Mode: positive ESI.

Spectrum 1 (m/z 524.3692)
STRONG [> 50 %]: 184.0714 [C5H15NO4P+] 524.3696 [precursor]. MEDIUM [15–50 %]: 341.3039 [C21H41O3+]. WEAK [≤ 15 %]: 86.0958 88.0382 104.1068 106.0482 [C3H8NO3+] 124.9978 [C2H6O4P+] 173.0205 185.0738 186.0769 260.0506 339.2831 342.3051 354.3002 421.2689 506.3614 508.3046 509.3007 522.3521.
Identity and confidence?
[M+H]+ of LPC 18:0, C26H54NO7P (rule-based lipid annotation). RT = 8.3 min

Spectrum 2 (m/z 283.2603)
STRONG [> 50 %]: 247.2407 [C18H31+ loss of 2 H2O] 265.2511 [C18H33O+ loss of H2O] 283.2610 [precursor]. MEDIUM [15–50 %]: 81.0693 [C6H9+] 85.1006 [C6H13+] 95.0845 [C7H11+] 97.1012 [C7H13+] 121.0988 [C9H13+] 135.1151 [C10H15+] 139.1101 [C9H15O+] 149.1317 [C11H17+] 153.1238 163.1452 185.1522 [C11H21O2+ loss of C7H14] 199.1669 [C12H23O2+ loss of C6H12] 209.1873 [C14H25O+ loss of C4H10O] 248.2447 266.2517. WEAK [≤ 15 %]: 107.0850 [C8H11+] 111.0788 [C7H11O+] 143.1066 [C8H15O2+] 167.0392 167.1445 171.1409 177.1636 181.1578 [C12H21O+] 184.0744 195.1734 [C13H23O+ loss of C5H12O].
Identity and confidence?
Composition C18H35O2+; not identified further. (p = 1.00). RT = 8.4 min

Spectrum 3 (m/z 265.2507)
STRONG [> 50 %]: 265.2515 [precursor]. MEDIUM [15–50 %]: 247.2399 [C18H31+ loss of H2O]. WEAK [≤ 15 %]: 81.0691 [C6H9+] 83.0841 [C6H11+] 93.0669 95.0850 [C7H11+] 97.0639 [C6H9O+] 97.1001 [C7H13+] 98.1025 100.1047 107.0839 [C8H11+] 109.1012 [C8H13+] 111.0802 [C7H11O+] 111.1144 121.1001 [C9H13+] 123.1153 [C9H15+] 135.1134 137.1273 149.1307 [C11H17+] 151.1474 [C11H19+] 163.1469 [C12H19+] 164.1508 165.1633 [C12H21+] 177.1597 191.1737 205.1930 [C15H25+ loss of C3H8O] 209.1857 248.2435.
Best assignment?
Composition C18H33O+; not identified further. (p = 1.00) Possibly an in-source product of scan 2. RT = 8.5 min

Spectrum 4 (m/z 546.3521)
STRONG [> 50 %]: 487.2790 [C23H45NaO7P+ loss of C3H9N] 546.3514 [precursor]. MEDIUM [15–50 %]: 104.1062 [C5H14NO+] 184.0723. WEAK [≤ 15 %]: 86.0966 89.0571 105.1091 124.9969 146.9816 164.9944 185.0718 250.1729 266.2575 341.2276 341.3011 [C21H41O3+] 342.3138 408.7522 443.2542 461.2624 488.2834 489.2832 499.9288 506.3616 529.3659 543.3481 543.8513 544.3489 544.8370.
Which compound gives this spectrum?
C26H54NO7P, [M+Na]+: LPC 18:0 or an isomer (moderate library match). The spectrum gives chain length, not branching or attachment site. RT = 8.5 min

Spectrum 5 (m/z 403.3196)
STRONG [> 50 %]: 385.3083 [C26H41O2+ loss of H2O]. MEDIUM [15–50 %]: 386.3119. WEAK [≤ 15 %]: 119.0859 121.0991 129.0906 133.0989 135.1148 [C10H15+] 147.1157 [C11H15+] 149.1324 [C11H17+] 159.1157 161.1307 [C12H17+] 173.1322 175.1464 177.1608 189.1615 215.1781 [C16H23+] 223.1689 229.1577 243.2098 249.1800 275.1954 289.2133 291.2276 321.2568 339.2673 [C24H35O+ loss of C2H8O2] 340.2634 387.3102 403.3199.
Best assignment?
Composition C26H43O3+; not identified further. Class: Steroids and steroid derivatives. (p = 1.00). RT = 8.6 min

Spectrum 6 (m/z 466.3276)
STRONG [> 50 %]: 466.3276 [precursor]. MEDIUM [15–50 %]: 294.3136 [C20H40N+]. WEAK [≤ 15 %]: 142.0245 [C2H9NO4P+] 155.0088 [C3H8O5P+] 198.0507 [C5H13NO5P+] 295.3161 312.3240 [C20H42NO+] 313.3271 392.2913 [C20H43NO4P+ loss of C3H6O2] 393.2938 423.2856 [C21H44O6P+ loss of C2H5N] 448.3167 [C23H47NO5P+ loss of H2O] 449.3188.
Identity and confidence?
Likely formula C23H48NO6P ([M+H]+, ion C23H49NO6P+). Class: Glycerophospholipids. (p = 0.98). RT = 8.7 min.
Possible structures for C23H48NO6P [M+H]+ (probability): CCCCCCCCC=CCCCCCCCCNCCOP(=O)(O)OCC(O)CO (in silico), p=0.09; none of these, p=0.91

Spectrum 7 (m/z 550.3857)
STRONG [> 50 %]: 184.0711 [C5H15NO4P+] 550.3849 [precursor]. MEDIUM [15–50 %]: 104.1066 [C5H14NO+]. WEAK [≤ 15 %]: 86.0956 106.0465 124.9979 [C2H6O4P+] 166.0618 185.0740 258.1068 293.2861 367.3184 [C23H43O3+] 368.3269 411.3607 461.2266 473.2941 479.2451 504.2747 507.2737 527.9962 532.3766 [C28H55NO6P+ loss of H2O] 533.3811 534.3186 535.3213 547.3038 547.3704 548.3637.
Which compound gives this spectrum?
[M+H]+ of LPC 20:1, C28H56NO7P (rule-based lipid annotation). RT = 8.7 min

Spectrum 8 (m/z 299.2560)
STRONG [> 50 %]: 299.2566 [precursor]. MEDIUM [15–50 %]: 141.1253 [C9H17O+]. WEAK [≤ 15 %]: 83.0843 [C6H11+] 95.0839 [C7H11+] 97.0999 [C7H13+] 107.0839 [C8H11+] 109.0996 [C8H13+] 111.1158 [C8H15+] 123.1159 [C9H15+] 125.0952 [C8H13O+] 125.1307 [C9H17+] 137.1312 [C10H17+] 142.1306 147.1138 151.1105 [C10H15O+] 153.1268 [C10H17O+] 165.1238 169.1584 [C11H21O+] 179.1410 181.1549 193.1568 235.2365 245.2247 [C18H29+ loss of 3 H2O] 246.2275 253.2504 [C17H33O+ loss of CH2O2] 263.2332 [C18H31O+ loss of 2 H2O] 281.2443 [C18H33O2+ loss of H2O] 282.2487.
What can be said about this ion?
Composition C18H35O3+; not identified further. (p = 1.00). RT = 8.8 min

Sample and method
Species: Mus musculus
MS platform: maXis
Study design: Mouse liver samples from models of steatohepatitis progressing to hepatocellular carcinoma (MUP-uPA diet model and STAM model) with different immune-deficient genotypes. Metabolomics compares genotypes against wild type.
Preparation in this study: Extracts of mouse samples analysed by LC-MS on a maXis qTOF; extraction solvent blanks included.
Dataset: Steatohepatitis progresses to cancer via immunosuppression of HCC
Tags: HCC, NAFLD, NASH
